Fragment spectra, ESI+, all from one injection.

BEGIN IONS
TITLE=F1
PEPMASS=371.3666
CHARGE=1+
81.0700 78 C6H9+
95.0855 100 C7H11+
97.1012 34 C7H13+
109.1012 77 C8H13+
121.1011 38
123.1167 40 C9H15+
135.1167 52
149.1325 56 C11H17+
163.1481 35 C12H19+
371.3672 44 C27H47+ precursor
END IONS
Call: The ion is C27H47+. Likely class: Steroids and steroid derivatives. Estimated probability 1.00. Retention time: 0.2 min.

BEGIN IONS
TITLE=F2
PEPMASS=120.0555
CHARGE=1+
52.0187 5 C3H2N+ (loss of C3H4N2)
66.0342 2 C4H4N+ (loss of C2H2N2)
68.0498 10
79.0293 45 C4H3N2+ (loss of C2H3N)
91.0543 4
93.0447 28 C5H5N2+ (loss of HCN)
93.0699 2
103.0541 1
105.0701 1
120.0556 100 C6H6N3+ precursor
END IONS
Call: The ion is C6H6N3+. Estimated probability 1.00. Retention time: 0.2 min.

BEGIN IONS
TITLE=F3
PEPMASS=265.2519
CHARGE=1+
69.0702 68 C5H9+
81.0701 54 C6H9+
83.0857 55 C6H11+
95.0854 79 C7H11+
97.1012 49 C7H13+
109.1011 43 C8H13+
121.1011 58
135.1167 52
247.2420 58 C18H31+ (loss of H2O)
265.2517 100 C18H33O+ precursor
END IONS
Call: The ion is C18H33O+. Likely class: Fatty Acyls. Estimated probability 1.00. Retention time: 0.2 min.

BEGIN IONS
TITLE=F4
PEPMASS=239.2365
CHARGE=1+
55.0548 13 C4H7+
57.0704 100 C4H9+
67.0545 32 C5H7+
69.0702 32 C5H9+
71.0858 77 C5H11+
81.0701 54 C6H9+
83.0857 31 C6H11+
85.1013 32 C6H13+
95.0856 86 C7H11+
109.1012 35 C8H13+
END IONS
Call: The ion is C16H31O+. Likely class: Fatty Acyls. Estimated probability 1.00. Retention time: 0.3 min.

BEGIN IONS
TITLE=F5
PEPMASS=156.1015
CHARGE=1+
55.0548 26 C4H7+
67.0546 49 C5H7+ (loss of C3H7NO2)
69.0702 50 C5H9+ (loss of C3H5NO2)
81.0700 26 C6H9+ (loss of C2H5NO2)
83.0857 25 C6H11+ (loss of C2H3NO2)
95.0856 68 C7H11+ (loss of CH3NO2)
97.0649 40 C6H9O+ (loss of C2H5NO)
109.1013 36
111.0805 23 C7H11O+ (loss of CH3NO)
156.1020 100 C8H14NO2+ precursor
END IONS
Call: The ion is C8H14NO2+. Estimated probability 0.99. Retention time: 0.3 min.

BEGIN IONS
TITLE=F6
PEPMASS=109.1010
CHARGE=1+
55.0547 7 C4H7+ (loss of C4H6)
56.0136 25
67.0294 75
67.0546 100 C5H7+ (loss of C3H6)
69.0212 8
79.0545 13 C6H7+ (loss of C2H6)
81.0336 8
81.0700 30 C6H9+ (loss of C2H4)
93.0450 6
109.1012 69 C8H13+ precursor
END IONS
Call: The ion is C8H13+. Estimated probability 1.00. Retention time: 0.3 min.

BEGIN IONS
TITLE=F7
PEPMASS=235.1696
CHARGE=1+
57.0702 15 C4H9+
67.0545 9 C5H7+
69.0703 8 C5H9+
81.0700 21 C6H9+
95.0855 35 C7H11+
109.1014 30 C8H13+
123.1168 8 C9H15+
179.1067 24 C11H15O2+ (loss of C4H8)
217.1949 8
235.1693 100 C15H23O2+ precursor
END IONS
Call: Ion C15H23O2+, likely [M+H]+ of C15H22O2; structure open. Estimated probability 0.86. Retention time: 0.4 min.

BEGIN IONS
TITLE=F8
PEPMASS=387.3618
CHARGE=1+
81.0701 56 C6H9+
95.0855 78 C7H11+
97.1011 33 C7H13+
109.1013 65 C8H13+
121.1012 40
123.1167 34 C9H15+
135.1168 69
147.1168 66 C11H15+
161.1325 55 C12H17+
369.3515 100 C27H45+ (loss of H2O)
END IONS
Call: Ion C27H47O+, likely [M+H]+ of C27H46O; structure open. Likely class: Steroids and steroid derivatives. Estimated probability 0.96. Retention time: 0.4 min.
Candidates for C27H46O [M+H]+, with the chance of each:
  Cholestan-3-One, CC(C)CCCC(C)C1CCC2C3CCC4CC(=O)CCC4(C)C3CCC12C, p=0.17
  CC(C)CCCC(C)C1CCC2C3CCC4CC(O)CCC45CC35CCC12C, p=0.05
  none of these, p=0.78

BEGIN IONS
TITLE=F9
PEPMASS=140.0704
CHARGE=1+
67.0546 24 C5H7+ (loss of C2H3NO2)
81.0210 32 C4H3NO+•
94.0651 27 C6H8N+ (loss of CH2O2)
95.0491 38 C6H7O+ (loss of CH3NO)
95.0855 28
97.0647 25 C6H9O+ (loss of HNCO)
111.0440 18 C6H7O2+ (loss of CH3N)
112.0756 25 C6H10NO+ (loss of CO)
122.0600 98 C7H8NO+ (loss of H2O)
140.0704 100 C7H10NO2+ precursor
END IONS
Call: The ion is C7H10NO2+. Estimated probability 0.98. Retention time: 0.4 min.

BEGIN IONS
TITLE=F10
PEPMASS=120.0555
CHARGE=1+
52.0187 5 C3H2N+ (loss of C3H4N2)
66.0341 2 C4H4N+ (loss of C2H2N2)
68.0498 10
79.0293 45 C4H3N2+ (loss of C2H3N)
80.0326 1
91.0542 3
93.0447 28 C5H5N2+ (loss of HCN)
93.0698 2
103.0542 1
120.0556 100 C6H6N3+ precursor
END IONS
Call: The ion is C6H6N3+. Estimated probability 1.00. Retention time: 0.4 min.

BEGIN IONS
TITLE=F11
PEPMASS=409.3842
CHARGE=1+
81.0700 64 C6H9+
95.0854 100 C7H11+
109.1012 95 C8H13+
121.1012 68
123.1170 60 C9H15+
135.1166 51
137.1323 56 C10H17+
149.1325 91 C11H17+
163.1481 40 C12H19+
191.1791 49 C14H23+
END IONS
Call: The ion is C30H49+. Estimated probability 1.00. Retention time: 0.4 min.

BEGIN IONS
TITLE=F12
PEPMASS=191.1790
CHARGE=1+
81.0702 48 C6H9+
93.0699 33 C7H9+ (loss of C7H14)
95.0856 100 C7H11+ (loss of C7H12)
109.1013 61 C8H13+ (loss of C6H10)
121.1012 55
133.1016 40
135.1171 57
146.0602 42
149.1326 28 C11H17+ (loss of C3H6)
191.1792 64 C14H23+ precursor
END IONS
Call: The ion is C14H23+. Estimated probability 1.00. Retention time: 0.5 min.

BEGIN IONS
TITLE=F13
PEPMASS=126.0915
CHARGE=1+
55.0548 89 C4H7+ (loss of C3H5NO)
67.0546 21 C5H7+ (loss of C2H5NO)
69.0702 46 C5H9+ (loss of C2H3NO)
69.9927 33
79.0545 26 C6H7+ (loss of CH5NO)
81.0701 53 C6H9+ (loss of CH3NO)
83.0493 22 C5H7O+ (loss of C2H5N)
83.0856 44 C6H11+ (loss of HNCO)
109.0647 21 C7H9O+ (loss of NH3)
126.0914 100 C7H12NO+ precursor
END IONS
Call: The ion is C7H12NO+. Estimated probability 1.00. Retention time: 0.5 min.

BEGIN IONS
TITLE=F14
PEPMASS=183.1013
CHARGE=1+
81.0700 44 C6H9+
95.0492 100 C6H7O+ (loss of C4H8O2)
95.0856 69 C7H11+ (loss of C3H4O3)
99.0442 48 C5H7O2+ (loss of C5H8O)
109.1013 41 C8H13+ (loss of C2H2O3)
123.0442 99 C7H7O2+ (loss of C3H8O)
123.0804 88 C8H11O+ (loss of C2H4O2)
125.0598 73 C7H9O2+ (loss of C3H6O)
137.0962 63 C9H13O+ (loss of CH2O2)
165.0911 69 C10H13O2+ (loss of H2O)
END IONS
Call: The ion is C10H15O3+. Estimated probability 1.00. Retention time: 0.5 min.

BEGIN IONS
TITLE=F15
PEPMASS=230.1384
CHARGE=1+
70.0654 5 C4H8N+
86.0965 9 C5H12N+
116.0706 5 C5H10NO2+
166.0861 3
166.1227 37 C10H16NO+ (loss of CH2O2 + H2O)
184.0428 4
184.1332 100 C10H18NO2+ (loss of CH2O2)
194.1175 11 C11H16NO2+ (loss of 2 H2O)
215.0939 3
230.1388 96 C11H20NO4+ precursor
END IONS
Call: Ion C11H20NO4+, likely [M+H]+ of C11H19NO4; structure open. Likely class: Carboxylic acids and derivatives. Estimated probability 0.96. Retention time: 0.6 min.
Candidates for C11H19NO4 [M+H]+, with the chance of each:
  1-(5-carboxypentyl)pyrrolidine-2-carboxylic acid, O=C(O)CCCCCN1CCCC1C(=O)O, p=0.24
  CC(C)CC(C(=O)O)N1CCCC1C(=O)O, p=0.13
  O=C(O)CCCC(NC1CCCC1)C(=O)O, p=0.05
  C=CCCCNC(CCCC(=O)O)C(=O)O (in silico), p=0.03
  none of these, p=0.55

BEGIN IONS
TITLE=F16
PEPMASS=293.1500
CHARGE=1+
70.0655 13 C4H8N+
81.0337 22 C5H5O+
96.0444 10 C5H6NO+
111.0440 6 C6H7O2+
114.0550 15 C5H8NO2+
116.0707 10 C5H10NO2+
150.0915 11 C9H12NO+
175.0871 5 C10H11N2O+
192.1215 5
293.1497 100 C15H21N2O4+ precursor
END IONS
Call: Ion C15H21N2O4+, likely [M+H]+ of C15H20N2O4; structure open. Estimated probability 0.79. Retention time: 0.7 min.

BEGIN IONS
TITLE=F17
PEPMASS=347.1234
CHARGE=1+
86.0965 10 C5H12N+
100.0757 7 C5H10NO+
101.0597 6 C5H9O2+
118.0862 8 C5H12NO2+
167.0816 100 C8H11N2O2+
202.1073 6
256.0965 7 C15H14NO3+ (loss of C2H5NO3)
258.1114 10 C15H16NO3+ (loss of C2H3NO3)
273.1229 20 C15H17N2O3+ (loss of C2H2O3)
347.1248 19 C17H19N2O6+ precursor
END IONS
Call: Ion C17H19N2O6+, likely [M+H]+ of C17H18N2O6; structure open. Estimated probability 0.80. Retention time: 0.7 min.

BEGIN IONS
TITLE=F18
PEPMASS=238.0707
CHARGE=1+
101.0597 22 C5H9O2+
114.0550 24 C5H8NO2+
120.0808 34 C8H10N+
137.1073 27
142.0499 42 C6H8NO3+ (loss of C5H4O2)
164.0706 21 C9H10NO2+ (loss of C2H2O3)
192.0654 100 C10H10NO3+ (loss of CH2O2)
192.1014 57
220.0931 16
238.0704 29 C11H12NO5+ precursor
END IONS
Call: Ion C11H12NO5+, likely [M+H]+ of C11H11NO5; structure open. Estimated probability 0.92. Retention time: 0.7 min.

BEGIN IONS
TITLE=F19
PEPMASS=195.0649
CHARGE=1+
70.0654 25
80.0497 20
107.0491 29 C7H7O+ (loss of C3H4O3)
125.0597 40 C7H9O2+ (loss of C3H2O2)
135.0441 29 C8H7O2+ (loss of C2H4O2)
149.0599 53 C9H9O2+ (loss of CH2O2)
153.0546 100 C8H9O3+ (loss of C2H2O)
165.0546 32 C9H9O3+ (loss of CH2O)
177.0542 25 C10H9O3+ (loss of H2O)
195.0650 41 C10H11O4+ precursor
END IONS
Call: Precursor ion composition C10H11O4+; no structure assigned. Retention time: 0.7 min.

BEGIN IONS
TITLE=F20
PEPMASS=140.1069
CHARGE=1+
55.0183 26 C3H3O+ (loss of C5H11N)
56.9653 27
81.0700 22 C6H9+ (loss of C2H5NO)
93.0699 18 C7H9+ (loss of CH5NO)
95.0855 43 C7H11+ (loss of CH3NO)
97.0648 86 C6H9O+ (loss of C2H5N)
112.1120 20 C7H14N+ (loss of CO)
116.9660 32
118.0463 46
140.1069 100 C8H14NO+ precursor
END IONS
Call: The ion is C8H14NO+. Estimated probability 0.93. Retention time: 0.9 min.

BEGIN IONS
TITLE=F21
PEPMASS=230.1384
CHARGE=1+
70.0655 2
72.0811 4
86.0965 6 C5H12N+
116.0705 4
166.1227 33 C10H16NO+ (loss of CH2O2 + H2O)
184.1331 99 C10H18NO2+ (loss of CH2O2)
185.1367 3
194.1174 8 C11H16NO2+ (loss of 2 H2O)
212.1278 2
230.1385 100 C11H20NO4+ precursor
END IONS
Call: The ion is C11H20NO4+. Likely class: Carboxylic acids and derivatives. Estimated probability 1.00. Retention time: 0.9 min.

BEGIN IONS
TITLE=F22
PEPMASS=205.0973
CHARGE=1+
81.0700 4
99.0805 4
118.0651 8 C8H8N+ (loss of C3H5NO2)
132.0807 5 C9H10N+ (loss of C2H3NO2)
144.0808 13 C10H10N+ (loss of CH3NO2)
146.0601 73 C9H8NO+ (loss of C2H5NO)
159.0916 8 C10H11N2+ (loss of CH2O2)
170.0599 4 C11H8NO+ (loss of H2O + NH3)
188.0706 100 C11H10NO2+ (loss of NH3)
205.0981 7 C11H13N2O2+ precursor
END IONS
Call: C11H12N2O2, seen as [M+H]+. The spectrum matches Tryptophan, c12ccccc1[nH]cc2CC(N)C(=O)O (MSI level 2). The isomer O=C(O)CNCc1c[nH]c2ccccc12 fits about as well. Class: Organoheterocyclic compounds / Indoles and derivatives. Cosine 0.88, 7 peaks. Retention time: 0.9 min.

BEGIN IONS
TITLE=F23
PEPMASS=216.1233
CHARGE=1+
96.0444 26 C5H6NO+
98.0601 7 C5H8NO+
121.0648 100 C8H9O+ (loss of C2H9NO3)
123.0804 12 C8H11O+ (loss of C2H7NO3)
151.0755 11 C9H11O2+ (loss of CH7NO2)
156.1021 77 C8H14NO2+ (loss of C2H4O2)
170.1540 20
174.1125 33 C8H16NO3+ (loss of C2H2O)
198.1124 11 C10H16NO3+ (loss of H2O)
216.1225 8 C10H18NO4+ precursor
END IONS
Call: Ion C10H18NO4+, likely [M+H]+ of C10H17NO4; structure open. Estimated probability 0.91. Retention time: 1.0 min.

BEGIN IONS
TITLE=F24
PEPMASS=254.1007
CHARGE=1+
55.0548 21 C4H7+
101.0598 33 C5H9O2+
136.0757 21 C8H10NO+
137.0596 22 C8H9O2+
140.0342 89 C6H6NO3+
154.0499 100 C7H8NO3+
160.0757 71 C10H10NO+ (loss of C2H6O4)
236.0890 16
236.1275 16
254.1016 42 C12H16NO5+ precursor
END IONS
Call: Ion C12H16NO5+, likely [M+H]+ of C12H15NO5; structure open. Estimated probability 0.90. Retention time: 1.1 min.

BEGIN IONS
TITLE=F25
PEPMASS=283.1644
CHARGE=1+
55.0548 5 C4H7+
57.0704 3 C4H9+
83.0494 3 C5H7O+
83.0605 13 C4H7N2+
101.0597 9 C5H9O2+
118.0863 4 C5H12NO2+
140.0706 4 C7H10NO2+
165.0546 3 C9H9O3+
183.1129 21 C9H15N2O2+
283.1651 100 C14H23N2O4+ precursor
END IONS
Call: Best ion formula, uncertain: C14H23N2O4+. Estimated probability 0.71. Retention time: 1.1 min.

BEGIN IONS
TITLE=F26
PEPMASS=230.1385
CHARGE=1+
70.0654 3
72.0810 11 C4H10N+
86.0965 15 C5H12N+
116.0706 24 C5H10NO2+
166.1227 20 C10H16NO+ (loss of CH2O2 + H2O)
184.1332 95 C10H18NO2+ (loss of CH2O2)
185.1366 2
212.0918 3
212.1280 3
230.1386 100 C11H20NO4+ precursor
END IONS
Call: Ion C11H20NO4+, likely [M+H]+ of C11H19NO4; structure open. Likely class: Carboxylic acids and derivatives. Estimated probability 0.98. Retention time: 1.1 min.

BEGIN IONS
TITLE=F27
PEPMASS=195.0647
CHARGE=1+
89.0598 15
107.0491 22 C7H7O+ (loss of C3H4O3)
121.0648 14 C8H9O+ (loss of C2H2O3)
125.0597 19 C7H9O2+ (loss of C3H2O2)
135.0441 28 C8H7O2+ (loss of C2H4O2)
149.0599 42 C9H9O2+ (loss of CH2O2)
153.0546 38 C8H9O3+ (loss of C2H2O)
176.1069 31
177.0546 56 C10H9O3+ (loss of H2O)
195.0650 100 C10H11O4+ precursor
END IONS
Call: Formula only (level 4): ion C10H11O4+; adduct uncertain. Retention time: 1.1 min.

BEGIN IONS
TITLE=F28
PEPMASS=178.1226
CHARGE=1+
58.0656 15 C3H8N+
81.0700 6 C6H9+ (loss of C5H7NO)
91.0543 10 C7H7+ (loss of C4H9NO)
95.0855 5 C7H11+ (loss of C4H5NO)
97.0648 4 C6H9O+ (loss of C5H7N)
99.0805 10 C6H11O+ (loss of C5H5N)
119.0492 39 C8H7O+ (loss of C3H9N)
123.0805 3 C8H11O+ (loss of C3H5N)
147.0442 3
178.1226 100 C11H16NO+ precursor
END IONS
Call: The ion is C11H16NO+. Estimated probability 1.00. Retention time: 1.1 min.
Candidates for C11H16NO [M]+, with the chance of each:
  (2-formylphenyl)methyl-trimethylazanium, C[N+](C)(C)Cc1ccccc1C=O, p=0.16
  trimethyl(phenacyl)azanium, C[N+](C)(C)CC(=O)c1ccccc1, p=0.09
  (3-formylphenyl)methyl-trimethylazanium, C[N+](C)(C)Cc1cccc(C=O)c1, p=0.06
  none of these, p=0.69

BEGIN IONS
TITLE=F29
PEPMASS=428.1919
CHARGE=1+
70.0655 13
122.0714 19
137.0597 100 C8H9O2+
147.0440 14 C9H7O2+
161.0598 22 C10H9O2+
162.0680 11 C10H10O2+•
179.0705 9 C10H11O3+
203.0704 31 C12H11O3+
221.0810 27 C12H13O4+
345.1354 9 C19H21O6+ (loss of CH9NO3)
END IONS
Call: Ion C20H30NO9+, likely [M+NH4]+ of C20H26O9; structure open. Estimated probability 0.96. Retention time: 1.2 min.
Candidates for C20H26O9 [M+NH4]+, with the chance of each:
  COc1cc(C(O)C(CO)Oc2ccc(C(O)C(O)CO)cc2OC)ccc1O, p=0.49
  none of these, p=0.51

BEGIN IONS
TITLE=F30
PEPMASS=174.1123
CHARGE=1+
56.9653 18
81.0701 21 C6H9+ (loss of C2H7NO3)
86.0601 49 C4H8NO+ (loss of C4H8O2)
95.0856 14 C7H11+ (loss of CH5NO3)
97.0649 18 C6H9O+ (loss of C2H7NO2)
109.0649 39 C7H9O+ (loss of CH7NO2)
114.0914 36 C6H12NO+ (loss of C2H4O2)
127.0754 16 C7H11O2+ (loss of CH5NO)
137.0598 36
156.1021 100 C8H14NO2+ (loss of H2O)
END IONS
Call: Ion C8H16NO3+, likely [M+H]+ of C8H15NO3; structure open. Estimated probability 0.84. Retention time: 1.2 min.

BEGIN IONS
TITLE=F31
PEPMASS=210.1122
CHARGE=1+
55.0548 4 C4H7+
69.0703 6 C5H9+
96.0444 75 C5H6NO+
101.0598 5 C5H9O2+
110.0601 11 C6H8NO+
140.0342 7 C6H6NO3+ (loss of C5H10)
164.0704 6 C9H10NO2+ (loss of C2H6O)
164.1070 10 C10H14NO+ (loss of CH2O2)
192.1016 17 C11H14NO2+ (loss of H2O)
210.1125 100 C11H16NO3+ precursor
END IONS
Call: The ion is C11H16NO3+. Estimated probability 0.94. Retention time: 1.2 min.

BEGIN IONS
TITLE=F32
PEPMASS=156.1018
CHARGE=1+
67.0546 23 C5H7+ (loss of C3H7NO2)
81.0701 32 C6H9+ (loss of C2H5NO2)
93.0699 26 C7H9+ (loss of CH5NO2)
95.0855 28 C7H11+ (loss of CH3NO2)
97.0648 38 C6H9O+ (loss of C2H5NO)
109.0648 25 C7H9O+ (loss of CH5NO)
111.0442 22 C6H7O2+ (loss of C2H7N)
111.0804 25 C7H11O+ (loss of CH3NO)
139.0754 25 C8H11O2+ (loss of NH3)
156.1019 100 C8H14NO2+ precursor
END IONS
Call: The ion is C8H14NO2+. Estimated probability 0.99. Retention time: 1.3 min.

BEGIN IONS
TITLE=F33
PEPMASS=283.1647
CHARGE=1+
55.0547 4 C4H7+
83.0495 2 C5H7O+
83.0605 15 C4H7N2+
101.0597 7 C5H9O2+
118.0861 2 C5H12NO2+
140.0705 2 C7H10NO2+
140.1432 1 C9H18N+
165.0546 2 C9H9O3+
183.1128 21 C9H15N2O2+
283.1649 100 C14H23N2O4+ precursor
END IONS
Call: Best ion formula, uncertain: C14H23N2O4+. Estimated probability 0.62. Retention time: 1.3 min.
Candidates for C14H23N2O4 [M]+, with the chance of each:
  Cc1n(CCCCC(=O)O)cc[n+]1CCCCC(=O)O (in silico), p=0.16
  none of these, p=0.84

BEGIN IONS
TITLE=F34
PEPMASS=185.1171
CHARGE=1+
55.0547 26 C4H7+
97.1012 28 C7H13+ (loss of C3H4O3)
107.0855 30 C8H11+ (loss of C2H6O3)
113.0597 73 C6H9O2+ (loss of C4H8O)
121.1011 57
125.0961 100 C8H13O+ (loss of C2H4O2)
139.0753 29 C8H11O2+ (loss of C2H6O)
139.1117 35 C9H15O+ (loss of CH2O2)
149.0961 48 C10H13O+ (loss of 2 H2O)
167.1066 28 C10H15O2+ (loss of H2O)
END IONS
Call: Ion C10H17O3+, likely [M+H]+ of C10H16O3; structure open. Estimated probability 0.80. Retention time: 1.3 min.

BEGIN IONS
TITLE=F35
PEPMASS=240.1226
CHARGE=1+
55.0547 12 C4H7+
83.0493 6 C5H7O+
101.0597 20 C5H9O2+
108.0443 3 C6H6NO+
126.0549 5 C6H8NO2+
140.0706 49 C7H10NO2+
194.0808 4 C10H12NO3+ (loss of C2H6O)
222.0765 3
222.1095 4
240.1228 100 C12H18NO4+ precursor
END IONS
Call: Best ion formula, uncertain: C12H18NO4+. Estimated probability 0.90. Retention time: 1.3 min.

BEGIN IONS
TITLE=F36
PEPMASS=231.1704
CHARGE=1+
55.0547 6 C4H7+
72.0811 100 C4H10N+
86.0965 9 C5H12N+
100.0756 19 C5H10NO+
132.1019 5 C6H14NO2+ (loss of C5H9NO)
149.0959 6 C10H13O+ (loss of CH10N2O2)
168.1017 11 C9H14NO2+ (loss of C2H9NO)
196.0965 6
212.1280 4
214.1078 6
END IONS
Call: Ion C11H23N2O3+, likely [M+H]+ of C11H22N2O3; structure open. Likely class: Carboxylic acids and derivatives. Estimated probability 1.00. Retention time: 1.3 min.
Candidates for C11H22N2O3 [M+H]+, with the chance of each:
  ValylIsoleucine, CCC(C)C(NC(=O)C(N)C(C)C)C(=O)O, p=0.09
  Valylleucine, CC(C)CC(NC(=O)C(N)C(C)C)C(=O)O, p=0.05
  none of these, p=0.86

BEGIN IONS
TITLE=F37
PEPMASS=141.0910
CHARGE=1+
56.9653 22
67.0546 23 C5H7+ (loss of C3H6O2)
71.0494 11 C4H7O+ (loss of C4H6O)
81.0700 56 C6H9+ (loss of C2H4O2)
95.0856 100 C7H11+ (loss of CH2O2)
97.0648 92 C6H9O+ (loss of C2H4O)
113.9637 30
123.0804 35 C8H11O+ (loss of H2O)
131.9742 13
141.0910 20 C8H13O2+ precursor
END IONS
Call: The ion is C8H13O2+. Estimated probability 1.00. Retention time: 1.4 min.

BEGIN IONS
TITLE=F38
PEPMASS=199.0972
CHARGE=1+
74.0967 27
93.0699 47 C7H9+
98.0601 27
107.0856 23 C8H11+ (loss of C2H4O4)
135.0804 100 C9H11O+ (loss of CH2O2 + H2O)
139.0754 42 C8H11O2+ (loss of C2H4O2)
140.0468 22 C7H8O3+•
153.0911 81 C9H13O2+ (loss of CH2O2)
163.0754 39 C10H11O2+ (loss of 2 H2O)
181.0860 86 C10H13O3+ (loss of H2O)
END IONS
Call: Ion C10H15O4+, likely [M+H]+ of C10H14O4; structure open. Estimated probability 0.93. Retention time: 1.4 min.

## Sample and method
Species: Homo sapiens
MS platform: Q Exactive
Sample metadata: clinical group: healthy; method: C18 positive ESI, Q Exactive; material: feces; extract: ethanol-water (9:1)
Dataset: Amerindians UrbanizationGradient
Tags: feces, urine, skin, urban
